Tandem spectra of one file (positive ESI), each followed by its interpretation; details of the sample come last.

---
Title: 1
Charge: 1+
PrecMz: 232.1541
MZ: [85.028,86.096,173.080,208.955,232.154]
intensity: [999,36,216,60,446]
label: ["C4H5O2+",null,"C8H13O4+ (C3H9N lost)",null,"precursor"]
-> Level 3: CAR 4:0 | C11H21NO4 | [M+H]+. Observed at 36 s.

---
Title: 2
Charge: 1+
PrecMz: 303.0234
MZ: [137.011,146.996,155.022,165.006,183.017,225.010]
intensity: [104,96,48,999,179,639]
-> No annotation. Observed at 20 s.

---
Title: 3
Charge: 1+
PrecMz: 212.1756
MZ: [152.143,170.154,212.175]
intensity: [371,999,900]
label: ["C10H18N+ (CH4N2O lost)","C10H20NO+ (CH2N2 lost)","precursor"]
-> Likely formula C11H21N3O ([M+H]+, ion C11H22N3O+). Observed at 178 s.

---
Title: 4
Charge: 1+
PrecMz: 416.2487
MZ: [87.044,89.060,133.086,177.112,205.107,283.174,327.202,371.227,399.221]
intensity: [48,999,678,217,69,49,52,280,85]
label: ["C4H7O2+","C4H9O2+","C6H13O3+","C8H17O4+","C9H17O5+","C12H27O7+","C14H31O8+ (C3H7NO2 lost)","C16H35O9+ (CH3NO lost)","C17H35O10+ (NH3 lost)"]
-> Likely formula C17H34O10 ([M+NH4]+, ion C17H38NO10+). Observed at 152 s.
Candidates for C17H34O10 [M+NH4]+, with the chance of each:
  O=COCCOCCOCCOCCOCCOCCOCCOCCO (in silico) 0.20
  none of these 0.80

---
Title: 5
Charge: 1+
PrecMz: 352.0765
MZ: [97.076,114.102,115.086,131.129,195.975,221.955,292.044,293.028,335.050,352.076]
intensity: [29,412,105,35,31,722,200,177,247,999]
label: ["C5H9N2+","C5H12N3+","C5H11N2O+","C5H15N4+","C8H7BrN+","C9H5BrNO+","C13H15BrN3+ (CH4N2O lost)","C13H14BrN2O+ (CH5N3 lost)","C14H16BrN4O+ (NH3 lost)","precursor"]
-> Likely formula C14H18BrN5O ([M+H]+, ion C14H19BrN5O+). Observed at 176 s.
Candidates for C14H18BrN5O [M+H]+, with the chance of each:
  N=C(N)NCCCCNC(=O)c1c[nH]c2cc(Br)ccc12 (in silico) 0.24
  none of these 0.76

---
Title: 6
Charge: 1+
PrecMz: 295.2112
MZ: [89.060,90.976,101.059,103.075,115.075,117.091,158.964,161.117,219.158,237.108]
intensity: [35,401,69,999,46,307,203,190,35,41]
label: [null,null,"C5H9O2+","C5H11O2+","C6H11O2+","C6H13O2+",null,"C8H17O3+",null,null]
-> Likely formula C14H30O6 ([M+H]+, ion C14H31O6+). Observed at 164 s.
Candidates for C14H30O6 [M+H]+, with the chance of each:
  CC(O)COC(C)COC(C)COC(C)COCCO (in silico) 0.07
  OCCCOCCCOCCCOCCCOCCO (in silico) 0.06
  none of these 0.87

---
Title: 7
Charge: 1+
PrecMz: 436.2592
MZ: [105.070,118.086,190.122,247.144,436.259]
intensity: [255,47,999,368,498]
label: ["C8H9+","C5H12NO2+","C12H16NO+","C14H19N2O2+","precursor"]
-> The ion is C26H34N3O3+. Observed at 187 s.

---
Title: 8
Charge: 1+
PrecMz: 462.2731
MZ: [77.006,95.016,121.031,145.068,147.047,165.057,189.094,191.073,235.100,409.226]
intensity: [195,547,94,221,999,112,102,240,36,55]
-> Unknown. Observed at 156 s.

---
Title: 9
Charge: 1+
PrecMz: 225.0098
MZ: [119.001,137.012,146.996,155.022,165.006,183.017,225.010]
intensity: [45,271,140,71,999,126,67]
label: ["C4H4KN2+","C4H6KN2O+ (C3H4OS lost)","C5H4KN2O+ (C2H6OS lost)","C4H8KN2O2+ (C3H2S lost)","C5H6KN2O2+ (C2H4S lost)",null,"precursor"]
-> Ion formula probably C7H10KN2O2S+. Observed at 19 s.

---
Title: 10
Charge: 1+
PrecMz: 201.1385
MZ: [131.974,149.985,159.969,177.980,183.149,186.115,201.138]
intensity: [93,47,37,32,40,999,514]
label: [null,null,null,null,null,"C12H14N2+•","precursor"]
-> The ion is C13H17N2+. Observed at 136 s.

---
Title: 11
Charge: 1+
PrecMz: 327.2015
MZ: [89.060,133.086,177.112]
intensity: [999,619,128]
label: ["C4H9O2+","C6H13O3+","C8H17O4+"]
-> Best structure, with high confidence: heptaethylene glycol, OCCOCCOCCOCCOCCOCCOCCO (C14H30O8, [M+H]+). Observed at 128 s.
Candidates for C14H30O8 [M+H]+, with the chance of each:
  heptaethylene glycol, OCCOCCOCCOCCOCCOCCOCCO 0.98
  none of these 0.02

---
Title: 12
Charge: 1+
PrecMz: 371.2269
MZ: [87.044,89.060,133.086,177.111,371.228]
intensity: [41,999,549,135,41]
label: ["C4H7O2+","C4H9O2+","C6H13O3+","C8H17O4+","precursor"]
-> Best structure, with high confidence: Octaethylene glycol, OCCOCCOCCOCCOCCOCCOCCOCCO (C16H34O9, [M+H]+). Likely class: Organooxygen compounds. Observed at 138 s.
Candidates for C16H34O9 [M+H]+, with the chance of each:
  Octaethylene glycol, OCCOCCOCCOCCOCCOCCOCCOCCO 0.92
  none of these 0.08

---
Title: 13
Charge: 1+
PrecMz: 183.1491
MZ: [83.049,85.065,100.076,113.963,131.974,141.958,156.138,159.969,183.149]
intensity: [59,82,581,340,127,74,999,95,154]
label: ["C5H7O+","C5H9O+ (C5H10N2 lost)","C5H10NO+ (C5H9N lost)",null,null,null,"C9H18NO+ (HCN lost)",null,"precursor"]
-> Likely formula C10H18N2O ([M+H]+, ion C10H19N2O+). Observed at 181 s.

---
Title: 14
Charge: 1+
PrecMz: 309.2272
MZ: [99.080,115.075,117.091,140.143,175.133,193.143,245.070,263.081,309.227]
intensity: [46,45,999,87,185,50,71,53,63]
label: ["C6H11O+","C6H11O2+","C6H13O2+",null,"C9H19O3+","C9H21O4+",null,null,"precursor"]
-> Likely formula C15H32O6 ([M+H]+, ion C15H33O6+). Observed at 177 s.
Candidates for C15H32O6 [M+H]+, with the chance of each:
  PPG (5), CC(O)COC(C)COC(C)COC(C)COC(C)CO 0.20
  OCCCOCCCOCCCOCCCOCCCO 0.10
  CC(O)COCC(C)OC(C)COCC(C)OC(C)CO 0.08
  CC(O)COC(C)COCC(C)OCC(C)OCC(C)O 0.05
  CC(O)COCC(C)OCC(C)OCC(C)OCC(C)O (in silico) 0.03
  none of these 0.54

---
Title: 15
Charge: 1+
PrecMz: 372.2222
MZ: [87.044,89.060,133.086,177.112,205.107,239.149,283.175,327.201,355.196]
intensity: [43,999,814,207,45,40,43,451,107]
label: ["C4H7O2+","C4H9O2+","C6H13O3+","C8H17O4+",null,"C10H23O6+","C12H27O7+ (C3H7NO2 lost)","C14H31O8+ (CH3NO lost)","C15H31O9+ (NH3 lost)"]
-> Likely formula C15H30O9 ([M+NH4]+, ion C15H34NO9+). Observed at 146 s.
Candidates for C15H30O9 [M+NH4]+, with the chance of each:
  O=C(O)CCOCCOCCOCCOCCOCCOCCO 0.43
  COC(=O)COCCOCCOCCOCCOCCOCCO 0.09
  none of these 0.48

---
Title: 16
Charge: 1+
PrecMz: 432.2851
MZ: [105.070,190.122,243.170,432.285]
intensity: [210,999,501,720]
label: ["C8H9+","C12H16NO+","C12H23N2O3+","precursor"]
-> The ion is C24H38N3O4+. Observed at 179 s.

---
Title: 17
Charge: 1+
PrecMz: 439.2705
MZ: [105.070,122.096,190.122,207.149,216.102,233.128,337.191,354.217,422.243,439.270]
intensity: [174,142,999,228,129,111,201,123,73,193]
label: ["C8H9+","C8H12N+","C12H16NO+","C12H19N2O+","C13H14NO2+","C13H17N2O2+","C21H25N2O2+","C21H28N3O2+ (C4H7NO lost)","C25H32N3O3+ (NH3 lost)","precursor"]
-> Likely formula C25H34N4O3 ([M+H]+, ion C25H35N4O3+). Observed at 175 s.
Candidates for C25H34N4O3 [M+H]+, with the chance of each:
  NCCCC(=O)NC(Cc1ccccc1)C(=O)NCCCC(=O)NCCc1ccccc1 (in silico) 0.12
  none of these 0.88

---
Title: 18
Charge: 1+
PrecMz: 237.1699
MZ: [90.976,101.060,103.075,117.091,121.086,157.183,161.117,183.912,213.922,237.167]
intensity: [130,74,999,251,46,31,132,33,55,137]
label: [null,"C5H9O2+","C5H11O2+","C6H13O2+","C5H13O3+",null,"C8H17O3+ (C3H8O2 lost)",null,null,"precursor"]
-> Likely formula C11H24O5 ([M+H]+, ion C11H25O5+). Observed at 141 s.
Candidates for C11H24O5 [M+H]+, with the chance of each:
  CC(O)COC(C)COC(C)COCCO 0.29
  CC(CO)OCC(C)OCC(C)OCCO (in silico) 0.06
  none of these 0.65

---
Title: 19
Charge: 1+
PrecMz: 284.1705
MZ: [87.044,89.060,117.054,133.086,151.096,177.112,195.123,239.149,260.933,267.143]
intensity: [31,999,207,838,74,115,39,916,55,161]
label: [null,"C4H9O2+","C5H9O3+","C6H13O3+","C6H15O4+","C8H17O4+",null,"C10H23O6+ (CH3NO lost)",null,"C11H23O7+ (NH3 lost)"]
-> Likely formula C11H22O7 ([M+NH4]+, ion C11H26NO7+). Observed at 124 s.
Candidates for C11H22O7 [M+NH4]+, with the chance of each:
  O=COCCOCCOCCOCCOCCO (in silico) 0.21
  none of these 0.79

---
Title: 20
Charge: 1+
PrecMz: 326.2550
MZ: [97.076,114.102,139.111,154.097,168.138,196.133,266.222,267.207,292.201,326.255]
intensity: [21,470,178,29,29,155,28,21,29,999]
label: ["C5H9N2+","C5H12N3+","C9H15O+","C7H12N3O+","C10H18NO+","C11H18NO2+","C15H28N3O+ (CH4N2O lost)","C15H27N2O2+ (CH5N3 lost)",null,"precursor"]
-> Likely formula C16H31N5O2 ([M+H]+, ion C16H32N5O2+). Observed at 187 s.
Candidates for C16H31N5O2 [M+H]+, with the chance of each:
  CCCCCCC=CC(=O)NCC(=O)NCCCCNC(=N)N (in silico) 0.15
  none of these 0.85

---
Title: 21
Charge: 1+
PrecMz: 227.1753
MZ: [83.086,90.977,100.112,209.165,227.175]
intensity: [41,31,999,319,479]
label: ["C6H11+",null,"C6H14N+","C12H21N2O+ (H2O lost)","precursor"]
-> The ion is C12H23N2O2+. Observed at 84 s.

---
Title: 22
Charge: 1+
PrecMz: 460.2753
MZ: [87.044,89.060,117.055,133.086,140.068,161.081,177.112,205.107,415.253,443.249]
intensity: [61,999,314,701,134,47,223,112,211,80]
label: ["C4H7O2+","C4H9O2+","C5H9O3+","C6H13O3+",null,"C7H13O4+","C8H17O4+","C9H17O5+","C18H39O10+ (CH3NO lost)","C19H39O11+ (NH3 lost)"]
-> Likely formula C19H38O11 ([M+NH4]+, ion C19H42NO11+). Observed at 159 s.
Candidates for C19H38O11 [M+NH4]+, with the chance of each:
  O=COCCOCCOCCOCCOCCOCCOCCOCCOCCO (in silico) 0.18
  O=C(O)CCOCCOCCOCCOCCOCCOCCOCCOCCO 0.12
  none of these 0.70

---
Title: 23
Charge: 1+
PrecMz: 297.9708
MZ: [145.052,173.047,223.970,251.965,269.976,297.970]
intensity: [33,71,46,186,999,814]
label: [null,null,"C9H7BrNO+ (C2H2O3 lost)","C10H7BrNO2+ (CH2O2 lost)","C10H9BrNO3+ (CO lost)","precursor"]
-> Likely formula C11H8BrNO4 ([M+H]+, ion C11H9BrNO4+). Observed at 169 s.
Candidates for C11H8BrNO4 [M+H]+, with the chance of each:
  5-bromo-8-methoxy-4-oxo-1H-quinoline-2-carboxylic acid, COc1ccc(Br)c2c(=O)cc(C(=O)O)[nH]c12 0.33
  8-bromo-5-methoxy-4-oxo-1H-quinoline-2-carboxylic acid, COc1ccc(Br)c2[nH]c(C(=O)O)cc(=O)c12 0.13
  6-bromo-4-hydroxy-8-methoxyquinoline-2-carboxylic acid, COc1cc(Br)cc2c(=O)cc(C(=O)O)[nH]c12 0.09
  8-bromo-6-methoxy-4-oxo-1H-quinoline-2-carboxylic acid, COc1cc(Br)c2[nH]c(C(=O)O)cc(=O)c2c1 0.05
  Cc1ccc(O)c2[nH]c(C(=O)O)c(Br)c(=O)c12 0.04
  none of these 0.36

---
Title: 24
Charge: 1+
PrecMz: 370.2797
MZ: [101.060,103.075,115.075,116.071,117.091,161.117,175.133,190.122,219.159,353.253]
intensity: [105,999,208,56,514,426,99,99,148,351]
label: ["C5H9O2+","C5H11O2+","C6H11O2+",null,"C6H13O2+","C8H17O3+","C9H19O3+","C12H16NO+",null,"C17H37O7+ (NH3 lost)"]
-> Likely formula C17H36O7 ([M+NH4]+, ion C17H40NO7+). Observed at 182 s.
Candidates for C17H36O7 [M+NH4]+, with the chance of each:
  CC(O)COC(C)COC(C)COC(C)COC(C)COCCO (in silico) 0.07
  OCCCOCCCOCCCOCCCOCCOCCCO (in silico) 0.03
  none of these 0.90

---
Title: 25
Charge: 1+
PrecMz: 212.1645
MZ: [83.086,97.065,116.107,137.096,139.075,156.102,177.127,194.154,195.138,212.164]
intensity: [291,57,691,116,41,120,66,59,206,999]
label: ["C6H11+","C6H9O+","C6H14NO+ (C6H8O lost)","C9H13O+ (C3H9NO lost)","C8H11O2+ (C4H11N lost)","C8H14NO2+ (C4H8 lost)","C12H17O+ (H2O + NH3 lost)","C12H20NO+ (H2O lost)","C12H19O2+ (NH3 lost)","precursor"]
-> The ion is C12H22NO2+. Observed at 133 s.

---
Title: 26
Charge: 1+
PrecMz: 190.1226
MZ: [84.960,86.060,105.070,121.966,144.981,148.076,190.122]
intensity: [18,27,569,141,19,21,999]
label: [null,"C4H8NO+","C8H9+ (C4H7NO lost)",null,null,null,"precursor"]
-> The ion is C12H16NO+. Observed at 125 s.

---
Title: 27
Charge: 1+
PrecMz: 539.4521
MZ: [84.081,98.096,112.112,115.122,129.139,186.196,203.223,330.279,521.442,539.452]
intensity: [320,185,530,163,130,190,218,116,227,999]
label: ["C5H10N+","C6H12N+","C7H14N+","C6H15N2+","C7H17N2+","C10H24N3+","C10H27N4+",null,"C30H57N4O3+ (H2O lost)","precursor"]
-> Likely formula C30H58N4O4 ([M+H]+, ion C30H59N4O4+). Observed at 164 s.

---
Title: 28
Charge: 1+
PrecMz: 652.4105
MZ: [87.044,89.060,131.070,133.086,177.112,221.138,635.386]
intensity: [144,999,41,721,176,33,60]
label: ["C4H7O2+","C4H9O2+","C6H11O3+","C6H13O3+","C8H17O4+","C10H21O5+","C28H59O15+ (NH3 lost)"]
-> Formula C28H58O15, ion [M+NH4]+. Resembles HO-PEG14-OH (OCCOCCOCCOCCOCCOCCOCCOCCOCCOCCOCCOCCOCCOCCO) but not peak for peak; possibly an isomer. Observed at 163 s.

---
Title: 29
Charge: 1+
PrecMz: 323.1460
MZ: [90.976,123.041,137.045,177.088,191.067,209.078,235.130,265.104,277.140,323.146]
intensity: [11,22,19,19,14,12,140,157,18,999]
label: [null,"C5H8NaO2+",null,"C9H14NaO2+","C9H12NaO3+","C9H14NaO4+","C12H20NaO3+ (C3H4O3 lost)","C12H18NaO5+ (C3H6O lost)","C14H22NaO4+ (CH2O2 lost)","precursor"]
-> Likely formula C15H24O6 ([M+Na]+, ion C15H24NaO6+). Observed at 151 s.

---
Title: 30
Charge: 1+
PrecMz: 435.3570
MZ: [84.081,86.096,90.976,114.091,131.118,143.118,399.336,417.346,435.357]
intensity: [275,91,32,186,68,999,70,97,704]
label: ["C5H10N+","C5H12N+",null,"C6H12NO+","C6H15N2O+","C7H15N2O+","C26H43N2O+ (2 H2O lost)","C26H45N2O2+ (H2O lost)","precursor"]
-> Likely formula C26H46N2O3 ([M+H]+, ion C26H47N2O3+). Observed at 199 s.
Candidates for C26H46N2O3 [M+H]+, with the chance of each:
  CCCCC(C)CC(O)C=CC1C(O)CC2C=C(CCNCCN3CCOCC3)CC21 0.16
  CC(=O)NCCCCNCC1(O)CCC2C3CCC4CC(O)CCC4(C)C3CCC21C (in silico) 0.06
  none of these 0.78

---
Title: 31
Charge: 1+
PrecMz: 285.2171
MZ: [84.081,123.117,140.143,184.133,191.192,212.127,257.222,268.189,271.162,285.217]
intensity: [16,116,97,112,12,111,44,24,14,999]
label: ["C5H10N+","C9H15+","C9H18N+","C10H18NO2+",null,"C11H18NO3+ (C4H11N lost)","C14H29N2O2+ (CO lost)","C15H26NO3+ (NH3 lost)",null,"precursor"]
-> Ion formula probably C15H29N2O3+. Observed at 41 s.

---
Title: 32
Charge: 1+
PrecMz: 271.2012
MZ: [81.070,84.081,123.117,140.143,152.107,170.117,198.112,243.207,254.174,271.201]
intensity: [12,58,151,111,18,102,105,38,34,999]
label: ["C6H9+","C5H10N+","C9H15+","C9H18N+","C9H14NO+","C9H16NO2+","C10H16NO3+ (C4H11N lost)","C13H27N2O2+ (CO lost)","C14H24NO3+ (NH3 lost)","precursor"]
-> Likely formula C14H26N2O3 ([M+H]+, ion C14H27N2O3+). Observed at 32 s.
Candidates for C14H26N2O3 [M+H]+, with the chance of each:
  CC1(C)CC(N(C=O)CCCC(=O)O)CC(C)(C)N1 (in silico) 0.16
  CC1(C)CC(NC(=O)CCCC(=O)O)CC(C)(C)N1 0.05
  none of these 0.79

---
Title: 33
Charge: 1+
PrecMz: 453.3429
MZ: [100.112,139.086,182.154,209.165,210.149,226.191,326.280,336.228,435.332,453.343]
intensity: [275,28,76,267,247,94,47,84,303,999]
label: ["C6H14N+","C7H11N2O+","C11H20NO+","C12H21N2O+","C12H20NO2+","C12H24N3O+","C18H36N3O2+","C18H30N3O3+","C24H43N4O3+ (H2O lost)","precursor"]
-> The ion is C24H45N4O4+. Likely class: Lactams. Observed at 161 s.

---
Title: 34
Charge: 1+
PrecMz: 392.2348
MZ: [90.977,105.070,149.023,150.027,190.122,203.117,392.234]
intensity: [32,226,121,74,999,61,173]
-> No confident match or formula. Observed at 193 s.

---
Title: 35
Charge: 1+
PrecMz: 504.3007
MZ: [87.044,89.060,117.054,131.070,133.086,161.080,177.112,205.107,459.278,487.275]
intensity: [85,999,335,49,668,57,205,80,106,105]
label: ["C4H7O2+","C4H9O2+","C5H9O3+","C6H11O3+","C6H13O3+","C7H13O4+","C8H17O4+","C9H17O5+","C20H43O11+ (CH3NO lost)","C21H43O12+ (NH3 lost)"]
-> Likely formula C21H42O12 ([M+NH4]+, ion C21H46NO12+). Observed at 163 s.
Candidates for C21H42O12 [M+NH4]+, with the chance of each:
  O=C(O)CCOCCOCCOCCOCCOCCOCCOCCOCCOCCO 0.15
  COC(=O)COCCOCCOCCOCCOCCOCCOCCOCCOCCO 0.07
  none of these 0.78

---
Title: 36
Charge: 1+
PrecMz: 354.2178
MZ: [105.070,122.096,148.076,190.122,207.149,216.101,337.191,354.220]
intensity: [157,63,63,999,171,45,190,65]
label: ["C8H9+","C8H12N+","C9H10NO+","C12H16NO+","C12H19N2O+","C13H14NO2+","C21H25N2O2+ (NH3 lost)","precursor"]
-> Likely formula C21H27N3O2 ([M+H]+, ion C21H28N3O2+). Observed at 172 s.

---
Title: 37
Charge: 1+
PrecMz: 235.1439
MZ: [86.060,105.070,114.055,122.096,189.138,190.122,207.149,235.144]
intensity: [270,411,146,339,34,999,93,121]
label: ["C4H8NO+","C8H9+","C5H8NO2+","C8H12N+",null,"C12H16NO+ (CH3NO lost)","C12H19N2O+ (CO lost)","precursor"]
-> Likely formula C13H18N2O2 ([M+H]+, ion C13H19N2O2+). Observed at 163 s.
Candidates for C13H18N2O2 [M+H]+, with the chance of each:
  O=CNCCCC(=O)NCCc1ccccc1 (in silico) 0.17
  none of these 0.83

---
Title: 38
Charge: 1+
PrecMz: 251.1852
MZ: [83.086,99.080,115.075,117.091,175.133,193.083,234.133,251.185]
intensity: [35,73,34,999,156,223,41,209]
label: [null,"C6H11O+",null,"C6H13O2+","C9H19O3+ (C3H8O2 lost)",null,null,"precursor"]
-> Likely formula C12H26O5 ([M+H]+, ion C12H27O5+). Observed at 157 s.
Candidates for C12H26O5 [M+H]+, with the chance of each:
  Tetrapropylene glycol, CC(O)COC(C)COC(C)COC(C)CO 0.45
  CC(O)COC(C)COCC(C)OCC(C)O 0.08
  CC(O)COCC(C)OC(C)COCC(C)O 0.07
  1-[2-[2-(2-hydroxypropoxy)propoxy]propoxy]propan-2-ol, CC(O)COCC(C)OCC(C)OCC(C)O 0.05
  CC(CO)OC(C)COCC(C)OC(C)CO (in silico) 0.03
  none of these 0.32

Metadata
Source: Tunicata
MS platform: Q Exactive
Preparation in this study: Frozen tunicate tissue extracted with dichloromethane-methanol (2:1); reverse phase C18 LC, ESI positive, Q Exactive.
Study design: Didemnid tunicates were collected around Algoa Bay, extracted for untargeted LC-MS/MS. The data were used for feature-based molecular networking and GNPS ion identity networking to explore natural products across tunicate species and sites.
Sample: method: C18 reverse phase, ESI positive, Q Exactive; extract: dichloromethane-methanol (2:1); strain: Didemnum sp - Orange; material: tunicate tissue
Data set: IIN OSU South African Tunicate samples curated
